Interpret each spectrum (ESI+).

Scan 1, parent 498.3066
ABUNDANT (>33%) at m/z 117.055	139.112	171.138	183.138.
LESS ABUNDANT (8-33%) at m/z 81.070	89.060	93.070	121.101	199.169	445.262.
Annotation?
C26H44NO8+; most likely C26H40O8 as [M+NH4]+. No structure assigned. tR 574 s.
Peak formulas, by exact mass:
81.070 C6H9+
89.060 C4H9O2+
93.070 C7H9+
117.055 C5H9O3+
121.101 C9H13+
139.112 C9H15O+
171.138 C10H19O2+
183.138 C11H19O2+
199.169 C12H23O2+

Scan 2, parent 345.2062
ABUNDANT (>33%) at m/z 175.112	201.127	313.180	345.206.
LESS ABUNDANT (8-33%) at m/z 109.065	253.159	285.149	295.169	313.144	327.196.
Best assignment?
Ion formula C21H29O4+; adduct and structure open. tR 573 s.
Peak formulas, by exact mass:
109.065 C7H9O+
175.112 C12H15O+
201.127 C14H17O+
253.159 C18H21O+ (loss of C3H8O3)
285.149 C18H21O3+ (loss of C3H8O)
295.169 C20H23O2+ (loss of CH6O2)
313.180 C20H25O3+ (loss of CH4O)
327.196 C21H27O3+ (loss of H2O)
345.206 C21H29O4+ precursor

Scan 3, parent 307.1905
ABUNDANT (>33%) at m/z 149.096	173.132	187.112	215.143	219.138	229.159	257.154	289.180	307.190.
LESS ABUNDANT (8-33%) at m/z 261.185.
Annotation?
Ion formula C18H27O4+; adduct and structure open. tR 570 s.
Peak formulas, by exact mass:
149.096 C10H13O+
173.132 C13H17+
187.112 C13H15O+
215.143 C15H19O+ (loss of C3H8O3)
219.138 C14H19O2+ (loss of C4H8O2)
229.159 C16H21O+ (loss of C2H6O3)
257.154 C17H21O2+ (loss of CH6O2)
261.185 C17H25O2+ (loss of CH2O2)
289.180 C18H25O3+ (loss of H2O)
307.190 C18H27O4+ precursor

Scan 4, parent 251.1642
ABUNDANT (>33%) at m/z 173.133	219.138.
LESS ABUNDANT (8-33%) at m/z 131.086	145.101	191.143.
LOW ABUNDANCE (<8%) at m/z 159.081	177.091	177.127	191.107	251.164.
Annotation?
Ion formula C15H23O3+; adduct and structure open. tR 572 s.
Peak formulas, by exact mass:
131.086 C10H11+
145.101 C11H13+
173.133 C13H17+ (loss of C2H6O3)
177.091 C11H13O2+ (loss of C4H10O)
191.143 C13H19O+ (loss of C2H4O2)
219.138 C14H19O2+ (loss of CH4O)
251.164 C15H23O3+ precursor

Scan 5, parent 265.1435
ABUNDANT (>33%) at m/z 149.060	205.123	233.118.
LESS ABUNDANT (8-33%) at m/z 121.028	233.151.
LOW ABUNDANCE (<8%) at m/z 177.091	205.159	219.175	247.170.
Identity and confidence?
C15H21O4+; most likely C15H20O4 as [M+H]+. No structure assigned. Class: Organooxygen compounds. tR 575 s.
Chance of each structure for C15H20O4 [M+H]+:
0.44 methyl 6-(4-ethoxyphenyl)-6-oxohexanoate, CCOc1ccc(C(=O)CCCCC(=O)OC)cc1
0.56 other
Peak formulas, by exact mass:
121.028 C7H5O2+
149.060 C9H9O2+
177.091 C11H13O2+ (loss of C4H8O2)
205.123 C13H17O2+ (loss of C2H4O2)
233.118 C14H17O3+ (loss of CH4O)

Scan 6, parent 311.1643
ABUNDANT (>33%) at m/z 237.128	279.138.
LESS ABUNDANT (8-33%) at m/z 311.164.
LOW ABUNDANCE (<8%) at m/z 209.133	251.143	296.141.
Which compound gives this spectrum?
Ion formula C20H23O3+; adduct and structure open. tR 572 s.
Peak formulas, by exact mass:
237.128 C17H17O+ (loss of C3H6O2)
251.143 C18H19O+ (loss of C2H4O2)
279.138 C19H19O2+ (loss of CH4O)
311.164 C20H23O3+ precursor

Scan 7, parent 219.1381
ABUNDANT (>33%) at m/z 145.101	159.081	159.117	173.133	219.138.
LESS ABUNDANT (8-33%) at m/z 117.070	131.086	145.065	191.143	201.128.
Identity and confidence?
Ion formula C14H19O2+; adduct and structure open. May be an in-source fragment. tR 572 s.
Peak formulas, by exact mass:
117.070 C9H9+
131.086 C10H11+ (loss of C4H8O2)
145.065 C10H9O+ (loss of C4H10O)
145.101 C11H13+ (loss of C3H6O2)
159.081 C11H11O+ (loss of C3H8O)
159.117 C12H15+ (loss of C2H4O2)
173.133 C13H17+ (loss of CH2O2)
191.143 C13H19O+ (loss of CO)
201.128 C14H17O+ (loss of H2O)
219.138 C14H19O2+ precursor

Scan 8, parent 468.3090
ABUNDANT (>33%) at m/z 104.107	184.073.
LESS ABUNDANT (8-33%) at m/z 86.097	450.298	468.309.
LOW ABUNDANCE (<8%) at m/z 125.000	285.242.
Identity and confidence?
[M+H]+ of LPC 14:0, C22H46NO7P (rule-based lipid annotation). Branching and the place of the chain on the backbone are not determined. tR 569 s.
Peak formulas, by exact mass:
86.097 C5H12N+
104.107 C5H14NO+
125.000 C2H6O4P+
184.073 C5H15NO4P+
450.298 C22H45NO6P+ (loss of H2O)
468.309 C22H47NO7P+ precursor

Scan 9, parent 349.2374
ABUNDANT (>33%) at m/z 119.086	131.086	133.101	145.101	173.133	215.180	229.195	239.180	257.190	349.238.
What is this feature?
Ion formula C21H33O4+; adduct and structure open. tR 575 s.
Peak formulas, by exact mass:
119.086 C9H11+
131.086 C10H11+
133.101 C10H13+
145.101 C11H13+
173.133 C13H17+
215.180 C16H23+
229.195 C17H25+
239.180 C18H23+
257.190 C18H25O+ (loss of C3H8O3)
349.238 C21H33O4+ precursor

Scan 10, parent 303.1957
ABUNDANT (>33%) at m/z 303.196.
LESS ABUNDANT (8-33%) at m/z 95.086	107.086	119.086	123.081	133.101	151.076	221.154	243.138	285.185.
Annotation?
Ion formula C19H27O3+; adduct and structure open. tR 569 s.
Peak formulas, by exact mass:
95.086 C7H11+
107.086 C8H11+
119.086 C9H11+
123.081 C8H11O+
133.101 C10H13+
151.076 C9H11O2+
221.154 C14H21O2+ (loss of C5H6O)
243.138 C16H19O2+ (loss of C3H8O)
285.185 C19H25O2+ (loss of H2O)
303.196 C19H27O3+ precursor

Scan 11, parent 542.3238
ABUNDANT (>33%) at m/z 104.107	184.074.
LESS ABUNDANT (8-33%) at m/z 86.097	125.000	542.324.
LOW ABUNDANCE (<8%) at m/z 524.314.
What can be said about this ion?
Lipid: LPC 20:5 (C28H48NO7P, [M+H]+). tR 576 s.
Peak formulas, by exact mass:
86.097 C5H12N+
104.107 C5H14NO+
125.000 C2H6O4P+
184.074 C5H15NO4P+
524.314 C28H47NO6P+ (loss of H2O)
542.324 C28H49NO7P+ precursor

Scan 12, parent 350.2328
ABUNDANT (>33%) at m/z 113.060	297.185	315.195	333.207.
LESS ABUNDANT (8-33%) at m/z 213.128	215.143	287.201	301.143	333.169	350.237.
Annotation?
C20H32NO4+; most likely C20H28O4 as [M+NH4]+. No structure assigned. tR 566 s.
Peak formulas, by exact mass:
113.060 C6H9O2+
215.143 C15H19O+
287.201 C19H27O2+ (loss of CH5NO2)
297.185 C20H25O2+ (loss of 2 H2O + NH3)
315.195 C20H27O3+ (loss of H2O + NH3)
333.207 C20H29O4+ (loss of NH3)
350.237 C20H32NO4+ precursor

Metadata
Source given for the study: Ocean Environmental Samples
Acquired on: Q Exactive
Method: Q Exactive
Title: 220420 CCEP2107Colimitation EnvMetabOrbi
Keywords: Ocean
MassIVE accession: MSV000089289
